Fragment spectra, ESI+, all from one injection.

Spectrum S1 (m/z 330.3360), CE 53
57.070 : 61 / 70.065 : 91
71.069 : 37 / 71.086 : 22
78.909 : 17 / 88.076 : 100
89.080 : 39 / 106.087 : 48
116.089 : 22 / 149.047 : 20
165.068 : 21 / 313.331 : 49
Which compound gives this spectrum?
Ion formula C20H44NO2+; adduct and structure open. RT = 252 s.
Annotated peaks: 57.070: C4H9+; 71.086: C5H11+

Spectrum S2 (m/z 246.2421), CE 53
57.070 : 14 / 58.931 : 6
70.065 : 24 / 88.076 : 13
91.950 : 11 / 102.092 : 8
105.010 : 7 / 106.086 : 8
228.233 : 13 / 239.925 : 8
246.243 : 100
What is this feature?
Ion formula C14H32NO2+; adduct and structure open. RT = 272 s.
Annotated peaks: 57.070: C4H9+; 228.233: C14H30NO+ loss of H2O; 246.243: C14H32NO2+ (precursor)

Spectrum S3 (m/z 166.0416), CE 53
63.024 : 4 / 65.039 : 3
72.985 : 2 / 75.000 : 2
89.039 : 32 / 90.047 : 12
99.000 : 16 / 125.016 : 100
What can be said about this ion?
Ion formula C9H9ClN+; adduct and structure open. Class: Benzene and substituted derivatives. RT = 262 s.
Annotated peaks: 63.024: C5H3+; 89.039: C7H5+ loss of C2H4ClN; 90.047: C7H6+•; 99.000: C5H4Cl+ loss of C4H5N; 125.016: C7H6Cl+ loss of C2H3N

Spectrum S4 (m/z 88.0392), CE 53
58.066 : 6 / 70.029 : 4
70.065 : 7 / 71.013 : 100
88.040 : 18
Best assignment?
Ion formula C3H6NO2+; adduct and structure open. RT = 269 s.
Annotated peaks: 71.013: C3H3O2+ loss of NH3; 88.040: C3H6NO2+ (precursor)

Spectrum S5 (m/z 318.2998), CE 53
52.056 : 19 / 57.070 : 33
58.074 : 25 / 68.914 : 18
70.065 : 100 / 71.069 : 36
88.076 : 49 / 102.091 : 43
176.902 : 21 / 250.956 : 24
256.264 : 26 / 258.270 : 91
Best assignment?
Ion formula C18H40NO3+; adduct and structure open. RT = 265 s.
Annotated peaks: 57.070: C4H9+; 256.264: C16H34NO+ loss of C2H6O2

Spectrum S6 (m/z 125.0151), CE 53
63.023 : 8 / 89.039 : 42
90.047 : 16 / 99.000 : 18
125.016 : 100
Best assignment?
Ion formula C7H6Cl+; adduct and structure open. RT = 258 s.
Annotated peaks: 63.023: C5H3+ loss of C2H3Cl; 89.039: C7H5+ loss of HCl; 90.047: C7H6+•; 99.000: C5H4Cl+ loss of C2H2; 125.016: C7H6Cl+ (precursor)

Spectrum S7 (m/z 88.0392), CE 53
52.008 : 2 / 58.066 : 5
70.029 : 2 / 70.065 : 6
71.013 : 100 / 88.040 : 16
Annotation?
Ion formula C3H6NO2+; adduct and structure open. RT = 292 s.
Annotated peaks: 71.013: C3H3O2+ loss of NH3; 88.040: C3H6NO2+ (precursor)

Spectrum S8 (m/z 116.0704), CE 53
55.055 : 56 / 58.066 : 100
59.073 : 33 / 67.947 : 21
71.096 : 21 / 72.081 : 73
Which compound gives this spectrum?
Ion formula C5H10NO2+; adduct and structure open. RT = 295 s.
Possible structures for C5H10NO2 [M]+ (probability): C[N+](C)(C)C(=O)C=O (in silico), p=9%; C[N+](C)(C)C1OC1=O (in silico), p=3%; something else, p=88%
Annotated peaks: 55.055: C4H7+ loss of CH3NO2; 58.066: C3H8N+ loss of C2H2O2; 72.081: C4H10N+ loss of CO2

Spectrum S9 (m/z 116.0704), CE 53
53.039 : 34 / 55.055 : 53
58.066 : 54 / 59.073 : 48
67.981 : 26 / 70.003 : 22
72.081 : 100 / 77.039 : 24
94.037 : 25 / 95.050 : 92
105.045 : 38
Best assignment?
Ion formula C5H10NO2+; adduct and structure open. May be an in-source fragment. RT = 282 s.
Annotated peaks: 53.039: C4H5+ loss of CH5NO2; 55.055: C4H7+ loss of CH3NO2; 58.066: C3H8N+ loss of C2H2O2; 72.081: C4H10N+ loss of CO2

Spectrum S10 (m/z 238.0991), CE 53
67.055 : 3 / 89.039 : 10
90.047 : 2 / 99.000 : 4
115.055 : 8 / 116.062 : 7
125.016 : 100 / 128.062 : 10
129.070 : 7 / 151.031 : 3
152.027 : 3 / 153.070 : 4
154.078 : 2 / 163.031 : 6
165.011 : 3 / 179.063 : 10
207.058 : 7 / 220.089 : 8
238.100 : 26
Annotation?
Level 2: Ketamine | C13H16ClNO | [M+H]+ | CNC1(c2ccccc2Cl)CCCCC1=O. Compound class: Benzenoids / Benzene and substituted derivatives. RT = 251 s.
Annotated peaks: 67.055: C5H7+; 89.039: C7H5+; 99.000: C5H4Cl+; 115.055: C9H7+; 125.016: C7H6Cl+ chlorobenzyl; 129.070: C10H9+; 151.031: C9H8Cl+ loss of C4H9NO; 152.027: C8H7ClN+ loss of C5H10O; 163.031: C10H8Cl+ loss of C3H9NO; 165.011: C9H6ClO+ loss of C4H11N; 238.100: C13H17ClNO+ (precursor)

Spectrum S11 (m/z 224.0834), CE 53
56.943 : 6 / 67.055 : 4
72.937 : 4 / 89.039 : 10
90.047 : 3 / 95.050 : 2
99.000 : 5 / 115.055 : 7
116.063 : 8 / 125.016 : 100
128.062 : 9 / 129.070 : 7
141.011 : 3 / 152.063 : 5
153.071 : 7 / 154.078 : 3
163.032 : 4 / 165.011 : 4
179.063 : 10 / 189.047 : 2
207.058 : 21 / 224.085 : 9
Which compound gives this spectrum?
Formula C12H14ClNO, ion [M+H]+. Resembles Norketamine (NC1(c2ccccc2Cl)CCCCC1=O) but not peak for peak; possibly an isomer. Class: Benzenoids / Benzene and substituted derivatives. RT = 255 s.
Annotated peaks: 67.055: C5H7+; 95.050: C6H7O+; 115.055: C9H7+; 125.016: C7H6Cl+ loss of C5H9NO; 129.070: C10H9+ loss of C2H6ClNO; 141.011: C7H6ClO+ loss of C5H9N; 163.032: C10H8Cl+ loss of C2H7NO; 165.011: C9H6ClO+ loss of C3H9N; 179.063: C11H12Cl+ loss of CH3NO; 189.047: C12H10Cl+ loss of H2O + NH3; 207.058: C12H12ClO+ loss of NH3; 224.085: C12H15ClNO+ (precursor)

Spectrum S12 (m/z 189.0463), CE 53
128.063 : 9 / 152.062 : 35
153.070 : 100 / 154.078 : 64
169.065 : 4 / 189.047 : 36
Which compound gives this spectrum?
Ion formula C12H10Cl+; adduct and structure open. RT = 246 s.
Annotated peaks: 153.070: C12H9+ loss of HCl; 154.078: C12H10+•; 189.047: C12H10Cl+ (precursor)

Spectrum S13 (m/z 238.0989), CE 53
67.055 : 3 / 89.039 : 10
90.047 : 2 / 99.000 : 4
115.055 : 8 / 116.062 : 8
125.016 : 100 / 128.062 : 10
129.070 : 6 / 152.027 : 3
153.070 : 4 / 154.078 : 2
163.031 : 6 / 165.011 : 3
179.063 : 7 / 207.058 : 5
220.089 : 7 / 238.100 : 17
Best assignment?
[M+H]+ of Ketamine (C13H16ClNO); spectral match. N(C)C1(c2ccccc2Cl)CCCCC1=O. Class: Benzenoids > Benzene and substituted derivatives. RT = 275 s.
Annotated peaks: 67.055: C5H7+; 89.039: C7H5+; 99.000: C5H4Cl+; 115.055: C9H7+; 125.016: C7H6Cl+ chlorobenzyl; 129.070: C10H9+; 152.027: C8H7ClN+ loss of C5H10O; 163.031: C10H8Cl+ loss of C3H9NO; 165.011: C9H6ClO+ loss of C4H11N; 238.100: C13H17ClNO+ (precursor)

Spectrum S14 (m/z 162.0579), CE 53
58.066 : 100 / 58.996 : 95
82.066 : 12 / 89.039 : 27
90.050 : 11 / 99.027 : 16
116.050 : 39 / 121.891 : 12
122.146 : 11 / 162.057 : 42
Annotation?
Ion C6H12NO2S+, likely [M+H]+ of C6H11NO2S; structure open. Class: Carboxylic acids and derivatives. RT = 295 s.
Possible structures for C6H11NO2S [M+H]+ (probability): CC1(C)NC(C(=O)O)CS1, p=29%; 2-ethyl-1,3-thiazolidine-4-carboxylic acid, CCC1NC(C(=O)O)CS1, p=24%; 6-methylthiomorpholine-3-carboxylic acid, CC1CNC(C(=O)O)CS1, p=4%; something else, p=43%
Annotated peaks: 58.066: C3H8N+; 58.996: C2H3S+; 82.066: C5H8N+ loss of CH4O2S; 99.027: C5H7S+ loss of CH5NO2

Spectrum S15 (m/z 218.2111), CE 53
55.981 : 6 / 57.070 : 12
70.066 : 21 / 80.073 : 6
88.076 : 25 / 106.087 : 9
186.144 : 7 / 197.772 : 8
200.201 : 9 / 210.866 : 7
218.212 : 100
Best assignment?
Ion formula C12H28NO2+; adduct and structure open. RT = 289 s.
Annotated peaks: 57.070: C4H9+; 200.201: C12H26NO+ loss of H2O; 218.212: C12H28NO2+ (precursor)

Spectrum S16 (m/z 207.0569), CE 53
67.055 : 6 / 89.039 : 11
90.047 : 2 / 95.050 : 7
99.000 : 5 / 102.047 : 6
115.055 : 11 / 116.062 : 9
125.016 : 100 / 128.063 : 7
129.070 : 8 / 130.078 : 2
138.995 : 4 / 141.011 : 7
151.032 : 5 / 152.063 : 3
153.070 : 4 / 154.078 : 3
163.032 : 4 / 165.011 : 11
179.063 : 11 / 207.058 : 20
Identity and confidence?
Ion formula C12H12ClO+; adduct and structure open. RT = 258 s.
Annotated peaks: 67.055: C5H7+; 89.039: C7H5+; 95.050: C6H7O+; 99.000: C5H4Cl+; 115.055: C9H7+ loss of C3H5ClO; 125.016: C7H6Cl+ loss of C5H6O; 129.070: C10H9+ loss of C2H3ClO; 138.995: C7H4ClO+ loss of C5H8; 141.011: C7H6ClO+ loss of C5H6; 151.032: C9H8Cl+ loss of C3H4O; 163.032: C10H8Cl+ loss of C2H4O; 165.011: C9H6ClO+ loss of C3H6; 179.063: C11H12Cl+ loss of CO; 207.058: C12H12ClO+ (precursor)

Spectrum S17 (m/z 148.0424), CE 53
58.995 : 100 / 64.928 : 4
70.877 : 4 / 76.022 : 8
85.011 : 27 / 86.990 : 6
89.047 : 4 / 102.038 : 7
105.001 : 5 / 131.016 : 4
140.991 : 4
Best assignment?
Ion formula C5H10NO2S+; adduct and structure open. Class: Carboxylic acids and derivatives. RT = 275 s.
Annotated peaks: 58.995: C2H3S+ loss of C3H7NO2; 76.022: C2H6NS+ loss of C3H4O2; 85.011: C4H5S+ loss of CH5NO2; 86.990: C3H3OS+ loss of C2H7NO; 102.038: C4H8NS+ loss of CH2O2; 105.001: C3H5O2S+ loss of C2H5N

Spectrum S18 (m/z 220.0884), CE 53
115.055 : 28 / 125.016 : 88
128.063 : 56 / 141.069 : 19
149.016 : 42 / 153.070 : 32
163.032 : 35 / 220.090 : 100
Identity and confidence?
Ion formula C13H15ClN+; adduct and structure open. Class: Benzene and substituted derivatives. RT = 271 s.
Annotated peaks: 115.055: C9H7+; 125.016: C7H6Cl+ loss of C6H9N; 128.063: C10H8+•; 141.069: C11H9+ loss of C2H6ClN; 149.016: C9H6Cl+ loss of C4H9N; 163.032: C10H8Cl+ loss of C3H7N; 220.090: C13H15ClN+ (precursor)

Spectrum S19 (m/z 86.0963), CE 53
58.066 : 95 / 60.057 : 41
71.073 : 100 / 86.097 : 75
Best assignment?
Ion formula C5H12N+; adduct and structure open. Class: Organonitrogen compounds. RT = 289 s.
Possible structures (probability): 1-ethyl-2-methylaziridine, CCN1CC1C as [M+H]+, p=7%; n,n,n-trimethylethenaminium, C=C[N+](C)(C)C as [M]+, p=6%; something else, p=87%
Annotated peaks: 58.066: C3H8N+ loss of C2H4; 86.097: C5H12N+ (precursor)

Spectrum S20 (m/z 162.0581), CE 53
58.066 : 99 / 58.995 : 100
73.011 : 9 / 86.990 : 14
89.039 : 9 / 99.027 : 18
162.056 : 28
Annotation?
Ion formula C6H12NO2S+; adduct and structure open. RT = 265 s.
Annotated peaks: 58.066: C3H8N+; 58.995: C2H3S+; 73.011: C3H5S+ loss of C3H7NO2; 86.990: C3H3OS+ loss of C3H9NO; 99.027: C5H7S+ loss of CH5NO2

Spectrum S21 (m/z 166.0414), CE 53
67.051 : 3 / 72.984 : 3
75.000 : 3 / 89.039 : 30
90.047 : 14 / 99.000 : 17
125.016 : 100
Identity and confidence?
Ion formula C9H9ClN+; adduct and structure open. Class: Benzene and substituted derivatives. RT = 285 s.
Annotated peaks: 89.039: C7H5+ loss of C2H4ClN; 90.047: C7H6+•; 99.000: C5H4Cl+ loss of C4H5N; 125.016: C7H6Cl+ loss of C2H3N

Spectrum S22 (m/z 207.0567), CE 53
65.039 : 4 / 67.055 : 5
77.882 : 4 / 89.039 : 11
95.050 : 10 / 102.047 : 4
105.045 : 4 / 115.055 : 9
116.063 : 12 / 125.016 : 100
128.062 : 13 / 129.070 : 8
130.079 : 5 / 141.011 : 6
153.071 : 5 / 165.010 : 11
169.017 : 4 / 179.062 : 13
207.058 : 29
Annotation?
Ion formula C12H12ClO+; adduct and structure open. RT = 282 s.
Possible structures for C12H13ClO2 [M+H-H2O]+ (probability): 2-(2-chlorophenyl)-2-hydroxycyclohexan-1-one, O=C1CCCCC1(O)c1ccccc1Cl, p=15%; something else, p=85%
Annotated peaks: 65.039: C5H5+; 67.055: C5H7+; 89.039: C7H5+; 95.050: C6H7O+; 115.055: C9H7+ loss of C3H5ClO; 116.063: C9H8+•; 125.016: C7H6Cl+ loss of C5H6O; 128.062: C10H8+•; 129.070: C10H9+ loss of C2H3ClO; 141.011: C7H6ClO+ loss of C5H6; 153.071: C12H9+ loss of H3ClO; 165.010: C9H6ClO+ loss of C3H6; 179.062: C11H12Cl+ loss of CO; 207.058: C12H12ClO+ (precursor)

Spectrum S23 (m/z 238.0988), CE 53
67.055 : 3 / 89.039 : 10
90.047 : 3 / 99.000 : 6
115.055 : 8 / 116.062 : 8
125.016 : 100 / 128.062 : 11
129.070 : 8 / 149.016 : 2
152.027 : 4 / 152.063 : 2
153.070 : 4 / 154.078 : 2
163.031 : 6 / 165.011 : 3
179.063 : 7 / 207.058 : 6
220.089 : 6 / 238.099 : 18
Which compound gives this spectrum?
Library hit: Ketamine; C13H16ClNO; [M+H]+; Clc1ccccc1C1(NC)CCCCC1=O. RT = 298 s.
Annotated peaks: 67.055: C5H7+; 89.039: C7H5+; 99.000: C5H4Cl+; 115.055: C9H7+; 125.016: C7H6Cl+ chlorobenzyl; 128.062: C10H8+•; 129.070: C10H9+; 149.016: C9H6Cl+ loss of C4H11NO; 152.027: C8H7ClN+ loss of C5H10O; 163.031: C10H8Cl+ loss of C3H9NO; 165.011: C9H6ClO+ loss of C4H11N; 238.099: C13H17ClNO+ (precursor)

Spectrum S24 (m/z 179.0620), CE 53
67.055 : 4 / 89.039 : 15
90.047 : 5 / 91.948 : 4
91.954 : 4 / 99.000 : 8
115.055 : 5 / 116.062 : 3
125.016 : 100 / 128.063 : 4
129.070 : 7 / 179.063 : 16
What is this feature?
Ion formula C11H12Cl+; adduct and structure open. Class: Benzene and substituted derivatives. RT = 262 s.
Annotated peaks: 89.039: C7H5+ loss of C4H7Cl; 99.000: C5H4Cl+ loss of C6H8; 115.055: C9H7+ loss of C2H5Cl; 125.016: C7H6Cl+ loss of C4H6; 129.070: C10H9+ loss of CH3Cl; 179.063: C11H12Cl+ (precursor)

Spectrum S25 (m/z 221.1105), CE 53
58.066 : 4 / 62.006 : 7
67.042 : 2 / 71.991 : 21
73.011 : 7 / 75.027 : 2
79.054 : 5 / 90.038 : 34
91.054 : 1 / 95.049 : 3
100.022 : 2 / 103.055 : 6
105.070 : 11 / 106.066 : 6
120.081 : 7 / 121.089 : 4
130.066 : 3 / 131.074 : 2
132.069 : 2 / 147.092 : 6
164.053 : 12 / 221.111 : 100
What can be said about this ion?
Putatively Xylazine (C12H16N2S, [M+H]+): Cc1cccc(C)c1NC1=NCCCS1. Compound class: Benzenoids > Benzene and substituted derivatives. RT = 265 s.
Annotated peaks: 58.066: C3H8N+; 62.006: CH4NS+; 71.991: C2H2NS+; 73.011: C3H5S+; 75.027: C3H7S+; 90.038: C3H8NS+; 100.022: C4H6NS+; 103.055: C8H7+; 105.070: C8H9+; 106.066: C7H8N+; 120.081: C8H10N+; 121.089: C8H11N+•; 130.066: C9H8N+ loss of C3H9NS; 147.092: C9H11N2+ loss of C3H6S; 164.053: C9H10NS+ loss of C3H7N; 221.111: C12H17N2S+ (precursor)

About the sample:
Organism or sample type: Rattus norvegicus
Mass spectrometer: Thermo Q Exactive Orbitrap
Treatment: vehicle (saline)
Time: 3 weeks treatment
Health: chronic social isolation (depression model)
Material: serum
Sample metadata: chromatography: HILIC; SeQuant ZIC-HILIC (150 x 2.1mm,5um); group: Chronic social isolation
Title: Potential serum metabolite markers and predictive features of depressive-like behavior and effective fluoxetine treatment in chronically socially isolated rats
